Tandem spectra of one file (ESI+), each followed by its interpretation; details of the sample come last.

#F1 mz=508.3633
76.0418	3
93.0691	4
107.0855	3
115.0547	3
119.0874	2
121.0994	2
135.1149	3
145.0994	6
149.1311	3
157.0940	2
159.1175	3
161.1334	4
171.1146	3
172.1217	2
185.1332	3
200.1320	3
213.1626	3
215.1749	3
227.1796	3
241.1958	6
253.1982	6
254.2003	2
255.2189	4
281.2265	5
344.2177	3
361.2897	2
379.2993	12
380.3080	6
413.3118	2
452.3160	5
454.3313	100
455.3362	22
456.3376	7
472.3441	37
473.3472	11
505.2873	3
C29H50NO6+; most likely C29H49NO6 as [M+H]+. No structure assigned. Confidence 0.95. RT 3.8 min.
Fragment ions: 454.3313 C29H44NO3+; 379.2993 C27H39O+

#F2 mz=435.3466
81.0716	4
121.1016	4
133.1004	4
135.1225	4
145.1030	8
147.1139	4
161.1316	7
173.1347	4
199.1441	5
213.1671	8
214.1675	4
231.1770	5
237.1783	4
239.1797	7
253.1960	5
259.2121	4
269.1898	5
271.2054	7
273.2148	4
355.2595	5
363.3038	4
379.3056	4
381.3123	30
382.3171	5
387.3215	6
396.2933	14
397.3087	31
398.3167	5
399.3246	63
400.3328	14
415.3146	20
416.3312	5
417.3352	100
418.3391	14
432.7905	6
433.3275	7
The ion is C27H47O4+. Confidence 1.00. RT 3.9 min.
Fragment ions: 417.3352 C27H45O3+; 400.3328 C27H44O2+•; 399.3246 C27H43O2+; 381.3123 C27H41O+; 239.1797 C18H23+; 161.1316 C12H17+; 121.1016 C9H13+

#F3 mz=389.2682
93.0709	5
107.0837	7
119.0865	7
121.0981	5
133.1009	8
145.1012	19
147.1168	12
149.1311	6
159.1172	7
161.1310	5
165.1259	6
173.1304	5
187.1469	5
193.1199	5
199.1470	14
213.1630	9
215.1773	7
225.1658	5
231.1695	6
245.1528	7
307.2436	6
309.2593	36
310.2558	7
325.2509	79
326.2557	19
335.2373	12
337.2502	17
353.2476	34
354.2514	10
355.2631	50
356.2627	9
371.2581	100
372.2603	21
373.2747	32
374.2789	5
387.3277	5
The ion is C24H37O4+. Likely class: Steroids and steroid derivatives. Confidence 1.00. RT 3.9 min.
Fragment ions: 371.2581 C24H35O3+; 353.2476 C24H33O2+; 335.2373 C24H31O+; 325.2509 C23H33O+; 245.1528 C16H21O2+; 213.1630 C16H21+; 199.1470 C15H19+; 187.1469 C14H19+; 165.1259 C11H17O+; 161.1310 C12H17+; 159.1172 C12H15+; 149.1311 C11H17+; 147.1168 C11H15+; 145.1012 C11H13+; 133.1009 C10H13+

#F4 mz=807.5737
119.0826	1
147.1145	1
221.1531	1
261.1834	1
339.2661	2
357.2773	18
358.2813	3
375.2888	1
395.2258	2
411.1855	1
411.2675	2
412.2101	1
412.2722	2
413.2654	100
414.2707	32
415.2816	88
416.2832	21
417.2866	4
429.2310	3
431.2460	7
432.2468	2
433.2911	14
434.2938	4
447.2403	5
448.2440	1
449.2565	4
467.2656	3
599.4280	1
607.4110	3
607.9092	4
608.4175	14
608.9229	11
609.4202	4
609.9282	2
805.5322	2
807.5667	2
The ion is C48H80NaO8+. Confidence 0.96. RT 4.2 min.
Fragment ions: 807.5667 C48H80NaO8+ precursor; 357.2773 C24H37O2+

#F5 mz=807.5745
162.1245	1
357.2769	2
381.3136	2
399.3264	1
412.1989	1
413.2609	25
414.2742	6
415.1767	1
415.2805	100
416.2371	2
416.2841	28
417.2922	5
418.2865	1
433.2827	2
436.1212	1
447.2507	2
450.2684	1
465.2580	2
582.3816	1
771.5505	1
The ion is C48H80NaO8+. Confidence 1.00. RT 3.8 min.

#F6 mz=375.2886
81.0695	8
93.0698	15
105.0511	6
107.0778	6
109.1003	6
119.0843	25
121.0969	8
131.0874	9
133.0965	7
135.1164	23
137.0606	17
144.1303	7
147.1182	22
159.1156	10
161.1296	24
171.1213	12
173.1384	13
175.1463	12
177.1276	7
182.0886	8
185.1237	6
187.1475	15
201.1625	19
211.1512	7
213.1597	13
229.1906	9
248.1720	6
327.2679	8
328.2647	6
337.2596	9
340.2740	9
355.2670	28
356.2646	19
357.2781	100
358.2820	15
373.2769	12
The ion is C24H39O3+. Confidence 1.00. RT 3.6 min.
Fragment ions: 357.2781 C24H37O2+; 327.2679 C23H35O+; 201.1625 C15H21+; 187.1475 C14H19+; 177.1276 C12H17O+; 159.1156 C12H15+; 135.1164 C10H15+; 119.0843 C9H11+; 109.1003 C8H13+; 93.0698 C7H9+; 81.0695 C6H9+

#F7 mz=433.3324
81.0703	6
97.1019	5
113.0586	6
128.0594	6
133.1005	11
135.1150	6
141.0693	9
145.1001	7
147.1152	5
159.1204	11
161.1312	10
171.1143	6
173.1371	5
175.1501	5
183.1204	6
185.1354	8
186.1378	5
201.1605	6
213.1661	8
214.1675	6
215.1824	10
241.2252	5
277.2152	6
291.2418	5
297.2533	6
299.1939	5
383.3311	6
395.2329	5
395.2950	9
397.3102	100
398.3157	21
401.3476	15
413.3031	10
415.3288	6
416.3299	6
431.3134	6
The ion is C27H45O4+. Likely class: Steroids and steroid derivatives. Confidence 0.97. RT 4.3 min.
Fragment ions: 397.3102 C27H41O2+; 277.2152 C18H29O2+; 161.1312 C12H17+; 145.1001 C11H13+; 141.0693 C11H9+; 133.1005 C10H13+; 113.0586 C6H9O2+; 81.0703 C6H9+

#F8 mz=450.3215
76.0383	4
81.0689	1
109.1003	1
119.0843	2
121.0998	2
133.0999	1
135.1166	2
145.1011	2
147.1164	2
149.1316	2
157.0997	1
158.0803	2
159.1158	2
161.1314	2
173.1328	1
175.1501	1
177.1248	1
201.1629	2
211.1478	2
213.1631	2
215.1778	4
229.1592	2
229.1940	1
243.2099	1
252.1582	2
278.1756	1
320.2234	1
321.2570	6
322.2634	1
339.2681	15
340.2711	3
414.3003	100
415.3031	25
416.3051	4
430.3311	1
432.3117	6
Putatively Glycoursodeoxycholic acid (C26H43NO5, [M+H]+): O=C(CCC(C)C1CCC2C3C(O)CC4CC(O)CCC4(C)C3CCC12C)NCC(=O)O Ambiguous: glycodeoxycholic acid (CC(CCC(=O)NCC(=O)O)C1CCC2C3CCC4CC(O)CCC4(C)C3CC(O)C12C) fits too. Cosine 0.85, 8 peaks. RT 3.6 min.
Fragment ions: 432.3117 C26H42NO4+; 414.3003 C26H40NO3+; 339.2681 C24H35O+; 321.2570 C24H33+; 215.1778 C16H23+; 201.1629 C15H21+; 158.0803 C7H12NO3+; 76.0383 C2H6NO2+

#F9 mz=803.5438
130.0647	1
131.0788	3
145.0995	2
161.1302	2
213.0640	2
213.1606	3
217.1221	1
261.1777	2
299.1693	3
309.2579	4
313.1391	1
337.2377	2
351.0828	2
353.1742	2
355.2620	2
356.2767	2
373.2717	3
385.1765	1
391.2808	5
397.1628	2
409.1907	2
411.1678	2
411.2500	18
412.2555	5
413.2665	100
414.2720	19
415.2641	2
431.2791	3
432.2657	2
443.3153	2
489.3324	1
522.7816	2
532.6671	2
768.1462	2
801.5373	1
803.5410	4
The ion is C48H76NaO8+. Confidence 1.00. RT 3.9 min.

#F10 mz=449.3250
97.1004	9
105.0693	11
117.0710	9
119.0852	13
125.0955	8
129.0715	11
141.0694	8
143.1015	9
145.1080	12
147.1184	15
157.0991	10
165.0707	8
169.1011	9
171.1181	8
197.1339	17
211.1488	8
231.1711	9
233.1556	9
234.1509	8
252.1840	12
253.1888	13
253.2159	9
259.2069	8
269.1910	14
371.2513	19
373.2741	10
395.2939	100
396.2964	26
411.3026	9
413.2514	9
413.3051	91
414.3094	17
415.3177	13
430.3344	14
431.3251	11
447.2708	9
The ion is C27H45O5+. Likely class: Steroids and steroid derivatives. Confidence 0.97. RT 3.9 min.
Fragment ions: 413.3051 C27H41O3+; 395.2939 C27H39O2+; 373.2741 C24H37O3+; 253.2159 C16H29O2+; 169.1011 C13H13+; 141.0694 C11H9+; 125.0955 C8H13O+; 119.0852 C9H11+; 105.0693 C8H9+; 97.1004 C7H13+

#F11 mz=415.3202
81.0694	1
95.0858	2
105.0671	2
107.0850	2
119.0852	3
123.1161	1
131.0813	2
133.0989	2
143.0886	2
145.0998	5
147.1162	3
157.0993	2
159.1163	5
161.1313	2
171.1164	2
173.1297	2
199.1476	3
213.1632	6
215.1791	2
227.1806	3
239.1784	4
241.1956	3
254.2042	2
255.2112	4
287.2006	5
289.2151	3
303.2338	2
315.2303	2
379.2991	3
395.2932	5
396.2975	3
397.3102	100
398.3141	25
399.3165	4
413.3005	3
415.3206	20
The ion is C27H43O3+. Confidence 1.00. RT 4.3 min.
Fragment ions: 415.3206 C27H43O3+ precursor; 397.3102 C27H41O2+; 287.2006 C19H27O2+; 239.1784 C18H23+; 213.1632 C16H21+; 159.1163 C12H15+; 145.0998 C11H13+

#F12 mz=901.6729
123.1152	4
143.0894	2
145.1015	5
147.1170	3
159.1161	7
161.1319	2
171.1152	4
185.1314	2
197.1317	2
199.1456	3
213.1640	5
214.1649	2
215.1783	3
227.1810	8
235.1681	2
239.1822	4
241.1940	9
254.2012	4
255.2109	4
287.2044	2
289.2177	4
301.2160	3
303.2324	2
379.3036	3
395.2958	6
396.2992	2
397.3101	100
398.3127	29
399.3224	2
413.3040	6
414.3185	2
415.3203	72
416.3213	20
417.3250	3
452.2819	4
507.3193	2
The ion is C54H93O10+. Confidence 0.98. RT 4.3 min.
Candidates for C27H46O5 [2M+H]+, with the chance of each: trihydroxycholestanoic acid, CC(CCCC(C)C1CCC2C3C(O)CC4CC(O)CCC4(C)C3CC(O)C12C)C(=O)O, p=0.30; CCC1C(O)C2C(CC(O)C3(C)C(C(C)CC(C)C(=O)O)CCC23)C2(C)CCC(O)CC12, p=0.06; CC(CCCC(C)C1CC(O)C2C3C(O)CC4CC(O)CCC4(C)C3CCC12C)C(=O)O, p=0.04; other, p=0.60
Fragment ions: 415.3203 C27H43O3+; 413.3040 C27H41O3+; 397.3101 C27H41O2+; 255.2109 C19H27+; 241.1940 C18H25+; 213.1640 C16H21+; 159.1161 C12H15+; 145.1015 C11H13+
